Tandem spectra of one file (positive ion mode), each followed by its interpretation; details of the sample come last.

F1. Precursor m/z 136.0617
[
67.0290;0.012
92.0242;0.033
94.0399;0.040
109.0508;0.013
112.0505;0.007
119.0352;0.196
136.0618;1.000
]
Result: Neutral formula C5H5N5 ([M+H]+); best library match Adenine, SMILES n1c[nH]c2ncnc(N)c12. Isomers are not excluded. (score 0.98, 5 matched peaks). It comes off at 9.2 min. Energy setting: 35.
Peak formulas, by exact mass: 136.0618 C5H6N5+ (precursor) | 119.0352 C5H3N4+ | 109.0508 C4H5N4+ | 94.0399 C4H4N3+ | 92.0242 C4H2N3+ | 67.0290 C3H3N2+

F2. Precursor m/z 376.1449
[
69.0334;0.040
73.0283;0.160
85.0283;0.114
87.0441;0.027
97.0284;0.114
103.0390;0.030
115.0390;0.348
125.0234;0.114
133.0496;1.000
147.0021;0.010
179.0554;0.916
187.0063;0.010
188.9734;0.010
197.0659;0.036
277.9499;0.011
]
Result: Lactobionic acid, C12H22O12, [M+NH4]+, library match (level 2). SMILES O=C(O)C(O)C(O)C(OC1OC(CO)C(O)C(O)C1O)C(O)CO Stereochemistry is not determined. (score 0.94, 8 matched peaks). It comes off at 9.2 min. Energy setting: 35.
Peak formulas, by exact mass: 197.0659 C6H13O7+ | 179.0554 C6H11O6+ | 133.0496 C5H9O4+ | 125.0234 C6H5O3+ | 115.0390 C5H7O3+ | 103.0390 C4H7O3+ | 97.0284 C5H5O2+ | 87.0441 C4H7O2+ | 85.0283 C4H5O2+ | 73.0283 C3H5O2+ | 69.0334 C4H5O+

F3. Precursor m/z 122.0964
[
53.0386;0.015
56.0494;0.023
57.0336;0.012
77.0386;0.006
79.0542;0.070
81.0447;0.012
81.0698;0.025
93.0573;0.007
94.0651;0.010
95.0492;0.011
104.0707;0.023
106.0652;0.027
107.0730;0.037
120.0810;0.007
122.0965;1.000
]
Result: Ion formula C8H12N+; adduct and structure open. It comes off at 9.1 min. Energy setting: 35.
Peak formulas, by exact mass: 122.0965 C8H12N+ (precursor) | 107.0730 C7H9N+• | 106.0652 C7H8N+ | 94.0651 C6H8N+ | 81.0698 C6H9+ | 79.0542 C6H7+ | 77.0386 C6H5+ | 56.0494 C3H6N+ | 53.0386 C4H5+

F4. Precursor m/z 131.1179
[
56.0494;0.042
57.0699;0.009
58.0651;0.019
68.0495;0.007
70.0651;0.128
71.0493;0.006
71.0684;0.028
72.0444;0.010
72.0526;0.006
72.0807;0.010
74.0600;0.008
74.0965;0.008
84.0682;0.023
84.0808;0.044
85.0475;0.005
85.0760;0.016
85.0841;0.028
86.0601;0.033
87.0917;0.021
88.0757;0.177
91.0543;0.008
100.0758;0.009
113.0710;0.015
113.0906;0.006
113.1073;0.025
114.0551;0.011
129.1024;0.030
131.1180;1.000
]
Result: Formula C6H14N2O, ion [M+H]+. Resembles 1-Piperazineethanol (OCCN1CCNCC1) but not peak for peak; possibly an isomer. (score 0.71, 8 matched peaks). It comes off at 9.2 min. Energy setting: 35.
Peak formulas, by exact mass: 131.1180 C6H15N2O+ (precursor) | 113.1073 C6H13N2+ | 88.0757 C4H10NO+ | 84.0808 C5H10N+ | 70.0651 C4H8N+ | 58.0651 C3H8N+ | 56.0494 C3H6N+

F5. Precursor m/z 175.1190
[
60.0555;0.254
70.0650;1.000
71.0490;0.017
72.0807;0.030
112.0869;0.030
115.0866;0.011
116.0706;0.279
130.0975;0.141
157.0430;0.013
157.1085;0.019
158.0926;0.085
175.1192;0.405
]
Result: [M+H]+ of Arginine (C6H14N4O2); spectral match. NC(CCCNC(=N)N)C(=O)O. Belongs to Organic acids and derivatives / Carboxylic acids and derivatives. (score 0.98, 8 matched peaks). It comes off at 9.2 min. Energy setting: 35.
Peak formulas, by exact mass: 175.1192 C6H15N4O2+ (precursor) | 158.0926 C6H12N3O2+ | 130.0975 C5H12N3O+ | 116.0706 C5H10NO2+ | 112.0869 C5H10N3+ | 72.0807 C4H10N+ | 71.0490 C4H7O+ | 70.0650 C4H8N+

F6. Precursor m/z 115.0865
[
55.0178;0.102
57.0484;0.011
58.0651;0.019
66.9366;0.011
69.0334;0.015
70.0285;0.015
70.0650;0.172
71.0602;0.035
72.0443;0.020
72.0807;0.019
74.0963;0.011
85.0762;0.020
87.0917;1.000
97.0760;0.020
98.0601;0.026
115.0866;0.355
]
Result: Ion formula C5H11N2O+; adduct and structure open. It comes off at 9.2 min. Energy setting: 35.
Peak formulas, by exact mass: 115.0866 C5H11N2O+ (precursor) | 87.0917 C4H11N2+ | 70.0650 C4H8N+ | 55.0178 C3H3O+

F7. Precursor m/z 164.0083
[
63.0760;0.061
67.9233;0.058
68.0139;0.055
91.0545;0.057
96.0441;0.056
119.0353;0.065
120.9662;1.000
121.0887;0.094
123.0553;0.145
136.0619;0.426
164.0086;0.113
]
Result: Ethanolamine phosphate, NCCOP(=O)(O)O; C2H8NO4P, [M+Na]+. No standard was run. Likely class: Organic phosphoric acids and derivatives. It comes off at 9.2 min. Energy setting: 35.
Peak formulas, by exact mass: 164.0086 C2H8NNaO4P+ (precursor) | 120.9662 H3NaO4P+
Chance of each structure for C2H8NO4P [M+Na]+: Ethanolamine phosphate, NCCOP(=O)(O)O (95%) | something else (5%)

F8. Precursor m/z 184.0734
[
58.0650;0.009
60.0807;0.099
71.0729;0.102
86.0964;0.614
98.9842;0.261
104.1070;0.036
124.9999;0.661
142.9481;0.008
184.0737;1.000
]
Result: Ion formula C5H15NO4P+; adduct and structure open. Possibly formed in the source. It comes off at 9.2 min. Energy setting: 35.
Peak formulas, by exact mass: 184.0737 C5H15NO4P+ (precursor) | 124.9999 C2H6O4P+ | 104.1070 C5H14NO+ | 98.9842 H4O4P+ | 86.0964 C5H12N+ | 60.0807 C3H10N+

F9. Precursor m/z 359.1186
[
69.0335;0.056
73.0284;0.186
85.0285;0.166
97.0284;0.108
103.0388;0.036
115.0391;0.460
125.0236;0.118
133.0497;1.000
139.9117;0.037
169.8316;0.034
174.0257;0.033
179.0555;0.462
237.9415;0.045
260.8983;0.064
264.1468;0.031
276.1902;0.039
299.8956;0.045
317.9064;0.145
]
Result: Lactobionic acid, C12H22O12, [M+H]+, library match (level 2). SMILES O=C(O)C(O)C(O)C(OC1OC(CO)C(O)C(O)C1O)C(O)CO Isomers are not excluded. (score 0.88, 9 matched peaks). It comes off at 9.2 min. Energy setting: 35.
Peak formulas, by exact mass: 179.0555 C6H11O6+ | 133.0497 C5H9O4+ | 125.0236 C6H5O3+ | 115.0391 C5H7O3+ | 103.0388 C4H7O3+ | 97.0284 C5H5O2+ | 85.0285 C4H5O2+ | 73.0284 C3H5O2+ | 69.0335 C4H5O+

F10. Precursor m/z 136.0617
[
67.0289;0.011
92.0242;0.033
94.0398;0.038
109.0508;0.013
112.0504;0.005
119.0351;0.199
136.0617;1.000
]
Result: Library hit: Adenine; C5H5N5; [M+H]+; Nc1ncnc2[nH]cnc12. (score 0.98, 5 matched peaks). It comes off at 9.1 min. Energy setting: 35.
Peak formulas, by exact mass: 136.0617 C5H6N5+ (precursor) | 119.0351 C5H3N4+ | 109.0508 C4H5N4+ | 94.0398 C4H4N3+ | 92.0242 C4H2N3+ | 67.0289 C3H3N2+

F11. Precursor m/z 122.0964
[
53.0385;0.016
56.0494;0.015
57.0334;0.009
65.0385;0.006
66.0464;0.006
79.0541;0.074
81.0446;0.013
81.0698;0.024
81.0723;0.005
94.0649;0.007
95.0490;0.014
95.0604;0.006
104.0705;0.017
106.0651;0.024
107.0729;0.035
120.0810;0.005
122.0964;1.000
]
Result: Ion formula C8H12N+; adduct and structure open. Likely class: Pyridines and derivatives. It comes off at 9.2 min. Energy setting: 35.
Peak formulas, by exact mass: 122.0964 C8H12N+ (precursor) | 107.0729 C7H9N+• | 106.0651 C7H8N+ | 94.0649 C6H8N+ | 81.0698 C6H9+ | 79.0541 C6H7+ | 65.0385 C5H5+ | 56.0494 C3H6N+ | 53.0385 C4H5+

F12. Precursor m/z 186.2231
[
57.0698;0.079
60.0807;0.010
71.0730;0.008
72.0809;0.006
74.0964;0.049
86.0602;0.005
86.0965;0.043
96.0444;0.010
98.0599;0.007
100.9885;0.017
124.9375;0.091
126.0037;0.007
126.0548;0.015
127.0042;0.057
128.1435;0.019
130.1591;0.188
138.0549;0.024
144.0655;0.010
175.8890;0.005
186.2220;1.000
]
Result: Ion formula C12H28N+; adduct and structure open. It comes off at 9.2 min. Energy setting: 35.
Peak formulas, by exact mass: 186.2220 C12H28N+ (precursor) | 130.1591 C8H20N+ | 128.1435 C8H18N+ | 86.0965 C5H12N+ | 74.0964 C4H12N+ | 60.0807 C3H10N+ | 57.0698 C4H9+

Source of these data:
Organism: Homo sapiens
Instrument: Thermo Orbitrap Fusion Lumos Tribrid
Method: HILIC positive mode
Clinical group: leukemia
Material: pre-infusion CD19 CAR-T cells
Sample: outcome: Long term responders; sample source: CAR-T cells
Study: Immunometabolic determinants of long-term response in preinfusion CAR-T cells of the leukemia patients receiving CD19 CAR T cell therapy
